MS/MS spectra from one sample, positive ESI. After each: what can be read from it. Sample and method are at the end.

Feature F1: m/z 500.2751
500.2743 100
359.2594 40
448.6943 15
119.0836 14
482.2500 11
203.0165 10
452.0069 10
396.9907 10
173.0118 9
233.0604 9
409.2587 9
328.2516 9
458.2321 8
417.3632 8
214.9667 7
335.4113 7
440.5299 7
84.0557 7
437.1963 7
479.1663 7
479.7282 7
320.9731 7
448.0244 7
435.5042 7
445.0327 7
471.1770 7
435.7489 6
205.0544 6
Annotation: Lipid: LPE 20:5 (C25H42NO7P, [M+H]+). RT = 7.8 min.
Annotated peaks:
- 233.0604 C16H9O2+
- 359.2594 C23H35O3+
- 458.2321 C22H37NO7P+ (loss of C3H6)
- 500.2743 C25H43NO7P+ precursor

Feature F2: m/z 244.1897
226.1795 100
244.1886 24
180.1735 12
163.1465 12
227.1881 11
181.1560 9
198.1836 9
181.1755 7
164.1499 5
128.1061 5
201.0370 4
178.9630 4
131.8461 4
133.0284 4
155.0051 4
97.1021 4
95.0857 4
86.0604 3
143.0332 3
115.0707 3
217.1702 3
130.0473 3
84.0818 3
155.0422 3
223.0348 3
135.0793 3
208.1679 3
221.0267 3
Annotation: C13H26NO3+; most likely C13H25NO3 as [M+H]+. No structure assigned. RT = 6.0 min.
Annotated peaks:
- 128.1061 C7H14NO+
- 163.1465 C12H19+ (loss of CH7NO3)
- 180.1735 C12H22N+ (loss of CH2O2 + H2O)
- 198.1836 C12H24NO+ (loss of CH2O2)
- 226.1795 C13H24NO2+ (loss of H2O)
- 244.1886 C13H26NO3+ precursor

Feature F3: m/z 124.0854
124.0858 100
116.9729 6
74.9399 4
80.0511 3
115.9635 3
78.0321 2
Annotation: No confident match or formula. RT = 11.2 min

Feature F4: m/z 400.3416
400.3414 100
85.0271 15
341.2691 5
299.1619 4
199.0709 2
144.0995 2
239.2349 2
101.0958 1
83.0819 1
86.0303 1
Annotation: Ion formula C23H46NO4+; adduct and structure open. RT = 8.8 min.
Annotated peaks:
- 85.0271 C4H5O2+
- 101.0958 C6H13O+
- 239.2349 C16H31O+
- 341.2691 C20H37O4+ (loss of C3H9N)
- 400.3414 C23H46NO4+ precursor

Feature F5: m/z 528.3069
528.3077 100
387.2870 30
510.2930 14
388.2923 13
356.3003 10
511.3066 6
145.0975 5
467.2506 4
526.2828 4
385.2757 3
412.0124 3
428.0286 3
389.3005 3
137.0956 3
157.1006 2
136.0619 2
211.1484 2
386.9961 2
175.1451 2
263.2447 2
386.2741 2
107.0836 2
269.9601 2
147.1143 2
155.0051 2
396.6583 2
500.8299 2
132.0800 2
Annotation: lysophosphatidylethanolamine; LPE 22:5; C27H46NO7P; [M+H]+. The chain is known only by its carbons and double bonds. RT = 8.3 min.
Annotated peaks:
- 132.0800 C9H10N+
- 137.0956 C9H13O+
- 157.1006 C12H13+
- 211.1484 C16H19+
- 387.2870 C25H39O3+
- 510.2930 C27H45NO6P+ (loss of H2O)
- 511.3066 C27H46NO6P+•
- 528.3077 C27H47NO7P+ precursor

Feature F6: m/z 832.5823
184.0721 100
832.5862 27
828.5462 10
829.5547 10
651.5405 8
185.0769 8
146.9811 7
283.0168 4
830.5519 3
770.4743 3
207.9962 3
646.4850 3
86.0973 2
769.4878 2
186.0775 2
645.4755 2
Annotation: C48H83NO8P+; most likely C48H82NO8P as [M+H]+. No structure assigned. Likely class: Glycerophospholipids. RT = 11.3 min.
Annotated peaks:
- 184.0721 C5H15NO4P+
- 832.5862 C48H83NO8P+ precursor

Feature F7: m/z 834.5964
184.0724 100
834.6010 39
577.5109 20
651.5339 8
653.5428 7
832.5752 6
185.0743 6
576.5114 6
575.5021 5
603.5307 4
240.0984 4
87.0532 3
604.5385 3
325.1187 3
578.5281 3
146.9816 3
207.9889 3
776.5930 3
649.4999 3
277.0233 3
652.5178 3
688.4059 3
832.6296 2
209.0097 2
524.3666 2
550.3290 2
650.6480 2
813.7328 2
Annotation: C48H85NO8P+; most likely C48H84NO8P as [M+H]+. No structure assigned. Likely class: Glycerophospholipids. RT = 10.2 min.
Annotated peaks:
- 184.0724 C5H15NO4P+
- 575.5021 C37H67O4+
- 834.6010 C48H85NO8P+ precursor

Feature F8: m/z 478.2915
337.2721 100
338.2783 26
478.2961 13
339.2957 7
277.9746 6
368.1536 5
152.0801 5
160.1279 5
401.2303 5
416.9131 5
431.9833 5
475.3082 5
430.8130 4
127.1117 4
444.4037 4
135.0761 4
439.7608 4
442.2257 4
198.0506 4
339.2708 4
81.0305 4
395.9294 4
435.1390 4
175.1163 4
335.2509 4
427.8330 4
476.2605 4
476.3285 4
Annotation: Lipid: LPE 18:2 (C23H44NO7P, [M+H]+). RT = 8.0 min.
Annotated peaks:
- 127.1117 C8H15O+
- 337.2721 C21H37O3+
- 478.2961 C23H45NO7P+ precursor

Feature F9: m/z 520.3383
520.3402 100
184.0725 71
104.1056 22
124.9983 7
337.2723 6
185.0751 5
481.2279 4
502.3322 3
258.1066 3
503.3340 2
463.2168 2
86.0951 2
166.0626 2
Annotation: Lipid: LPC 18:2 (C26H50NO7P, [M+H]+). The chain is known only by its carbons and double bonds. RT = 8.2 min.
Annotated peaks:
- 104.1056 C5H14NO+
- 124.9983 C2H6O4P+
- 184.0725 C5H15NO4P+
- 337.2723 C21H37O3+
- 520.3402 C26H51NO7P+ precursor

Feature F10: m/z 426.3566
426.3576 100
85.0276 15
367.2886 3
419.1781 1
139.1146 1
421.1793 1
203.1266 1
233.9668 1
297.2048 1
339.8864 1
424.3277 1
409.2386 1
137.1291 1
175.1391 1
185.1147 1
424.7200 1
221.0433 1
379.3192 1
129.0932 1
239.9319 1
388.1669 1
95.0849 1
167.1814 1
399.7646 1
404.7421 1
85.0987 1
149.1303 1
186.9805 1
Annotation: Ion formula C25H48NO4+; adduct and structure open. Likely class: Fatty Acyls. RT = 9.0 min.
Annotated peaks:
- 85.0276 C4H5O2+
- 95.0849 C7H11+
- 203.1266 C10H19O4+
- 297.2048 C17H29O4+
- 379.3192 C24H43O3+ (loss of CH5NO)
- 426.3576 C25H48NO4+ precursor

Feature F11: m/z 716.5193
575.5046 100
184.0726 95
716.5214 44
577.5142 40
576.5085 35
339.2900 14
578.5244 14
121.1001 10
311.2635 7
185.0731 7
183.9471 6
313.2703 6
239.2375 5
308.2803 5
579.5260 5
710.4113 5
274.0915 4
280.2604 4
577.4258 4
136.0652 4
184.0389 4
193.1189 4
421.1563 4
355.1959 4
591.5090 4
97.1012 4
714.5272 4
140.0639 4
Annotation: Ion formula C39H75NO8P+; adduct and structure open. Likely class: Glycerophospholipids. RT = 10.9 min.
Annotated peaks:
- 121.1001 C9H13+
- 184.0389 C11H6NO2+
- 184.0726 C5H15NO4P+
- 239.2375 C16H31O+
- 339.2900 C21H39O3+
- 575.5046 C37H67O4+
- 577.5142 C37H69O4+
- 591.5090 C34H72O5P+
- 716.5214 C39H75NO8P+ precursor

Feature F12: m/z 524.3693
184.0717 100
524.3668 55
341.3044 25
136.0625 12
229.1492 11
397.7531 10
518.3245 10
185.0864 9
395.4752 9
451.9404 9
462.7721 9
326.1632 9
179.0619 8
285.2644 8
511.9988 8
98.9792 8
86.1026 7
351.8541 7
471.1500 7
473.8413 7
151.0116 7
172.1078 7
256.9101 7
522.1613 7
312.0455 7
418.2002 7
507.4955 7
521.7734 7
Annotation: Ion formula C26H55NO7P+; adduct and structure open. RT = 9.1 min.
Annotated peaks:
- 184.0717 C5H15NO4P+
- 341.3044 C21H41O3+
- 524.3668 C26H55NO7P+ precursor

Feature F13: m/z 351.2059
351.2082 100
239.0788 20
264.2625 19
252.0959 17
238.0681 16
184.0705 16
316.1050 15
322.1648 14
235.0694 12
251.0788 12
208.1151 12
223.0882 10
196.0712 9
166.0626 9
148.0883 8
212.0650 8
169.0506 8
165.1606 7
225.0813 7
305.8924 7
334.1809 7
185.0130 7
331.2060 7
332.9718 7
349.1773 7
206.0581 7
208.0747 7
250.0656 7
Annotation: No confident match or formula. RT = 10.3 min

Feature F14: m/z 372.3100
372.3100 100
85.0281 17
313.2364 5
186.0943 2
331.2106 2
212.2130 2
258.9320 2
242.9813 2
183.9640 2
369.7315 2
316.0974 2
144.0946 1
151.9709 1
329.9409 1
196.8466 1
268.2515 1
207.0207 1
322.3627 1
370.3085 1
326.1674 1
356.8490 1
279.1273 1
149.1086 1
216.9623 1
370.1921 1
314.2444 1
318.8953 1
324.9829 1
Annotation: Ion formula C21H42NO4+; adduct and structure open. Likely class: Fatty Acyls. RT = 8.0 min.
Annotated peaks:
- 85.0281 C4H5O2+
- 313.2364 C18H33O4+ (loss of C3H9N)
- 372.3100 C21H42NO4+ precursor

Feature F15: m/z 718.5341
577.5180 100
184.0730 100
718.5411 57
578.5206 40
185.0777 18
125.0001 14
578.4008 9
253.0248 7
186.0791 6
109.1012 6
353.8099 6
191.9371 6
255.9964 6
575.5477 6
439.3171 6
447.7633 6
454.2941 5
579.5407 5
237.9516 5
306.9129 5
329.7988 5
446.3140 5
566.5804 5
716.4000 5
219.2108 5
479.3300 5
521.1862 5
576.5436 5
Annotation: Ion formula C39H77NO8P+; adduct and structure open. Likely class: Glycerophospholipids. RT = 10.0 min.
Annotated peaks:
- 109.1012 C8H13+
- 125.0001 C2H6O4P+
- 184.0730 C5H15NO4P+
- 219.2108 C16H27+
- 253.0248 C11H10O5P+
- 439.3171 C22H48O6P+
- 454.2941 C21H45NO7P+
- 577.5180 C37H69O4+
- 718.5411 C39H77NO8P+ precursor

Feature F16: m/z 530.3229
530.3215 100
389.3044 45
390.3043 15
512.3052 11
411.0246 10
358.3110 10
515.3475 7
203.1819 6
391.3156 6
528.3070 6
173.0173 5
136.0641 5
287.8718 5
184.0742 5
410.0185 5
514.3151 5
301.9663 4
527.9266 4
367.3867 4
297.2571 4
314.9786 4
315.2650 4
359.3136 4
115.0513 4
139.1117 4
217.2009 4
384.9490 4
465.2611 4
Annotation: Ion formula C27H49NO7P+; adduct and structure open. Likely class: Glycerophospholipids. RT = 8.7 min.
Annotated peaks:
- 139.1117 C9H15O+
- 184.0742 C12H10NO+
- 297.2571 C22H33+
- 315.2650 C22H35O+
- 358.3110 C24H40NO+
- 389.3044 C25H41O3+
- 530.3215 C27H49NO7P+ precursor

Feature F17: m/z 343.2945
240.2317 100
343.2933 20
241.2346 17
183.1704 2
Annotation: Ion formula C19H39N2O3+; adduct and structure open. RT = 6.7 min.
Annotated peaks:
- 240.2317 C15H30NO+

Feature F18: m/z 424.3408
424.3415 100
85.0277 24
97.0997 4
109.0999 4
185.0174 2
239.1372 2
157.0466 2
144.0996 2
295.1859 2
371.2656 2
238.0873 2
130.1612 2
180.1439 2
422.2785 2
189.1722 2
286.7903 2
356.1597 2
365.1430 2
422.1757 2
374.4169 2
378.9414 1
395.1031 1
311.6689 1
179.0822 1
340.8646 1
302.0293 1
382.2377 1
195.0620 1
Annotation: Ion formula C25H46NO4+; adduct and structure open. Likely class: Fatty Acyls. RT = 8.5 min.
Annotated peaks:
- 85.0277 C4H5O2+
- 97.0997 C7H13+
- 109.0999 C8H13+
- 424.3415 C25H46NO4+ precursor

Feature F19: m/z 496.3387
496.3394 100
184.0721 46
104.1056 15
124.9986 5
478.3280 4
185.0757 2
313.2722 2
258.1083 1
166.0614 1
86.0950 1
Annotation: Lipid: LPC 16:0 (C24H50NO7P, [M+H]+). RT = 8.4 min.
Annotated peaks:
- 104.1056 C5H14NO+
- 124.9986 C2H6O4P+
- 184.0721 C5H15NO4P+
- 478.3280 C24H49NO6P+ (loss of H2O)
- 496.3394 C24H51NO7P+ precursor

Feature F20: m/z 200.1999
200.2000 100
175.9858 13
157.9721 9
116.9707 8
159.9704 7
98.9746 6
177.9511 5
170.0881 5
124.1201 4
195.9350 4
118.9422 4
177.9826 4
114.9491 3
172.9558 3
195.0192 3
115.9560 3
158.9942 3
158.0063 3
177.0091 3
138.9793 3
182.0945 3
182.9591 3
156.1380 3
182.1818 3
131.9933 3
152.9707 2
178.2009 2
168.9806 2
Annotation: No confident match or formula. RT = 9.4 min

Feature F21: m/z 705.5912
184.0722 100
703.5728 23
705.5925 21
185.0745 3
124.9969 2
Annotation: Lipid: SM 34:0;O2 (C39H81N2O6P, [M+H]+). RT = 10.9 min.
Annotated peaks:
- 184.0722 C5H15NO4P+
- 705.5925 C39H82N2O6P+ precursor

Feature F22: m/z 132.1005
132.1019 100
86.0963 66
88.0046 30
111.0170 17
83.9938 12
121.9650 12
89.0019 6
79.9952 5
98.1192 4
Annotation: No annotation. RT = 9.9 min

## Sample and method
Sample origin: Mus musculus
Mass spectrometer: Bruker impact HD (Q-TOF)
Study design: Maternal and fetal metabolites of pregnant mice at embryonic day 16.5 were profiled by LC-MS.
Time: embryonic day 16.5
Study: Maternal and fetal metabolites GF/SPF E16.5 (mouse)
Tags: Fetomaternal, Germ-Free, Pregnancy, Microbiome
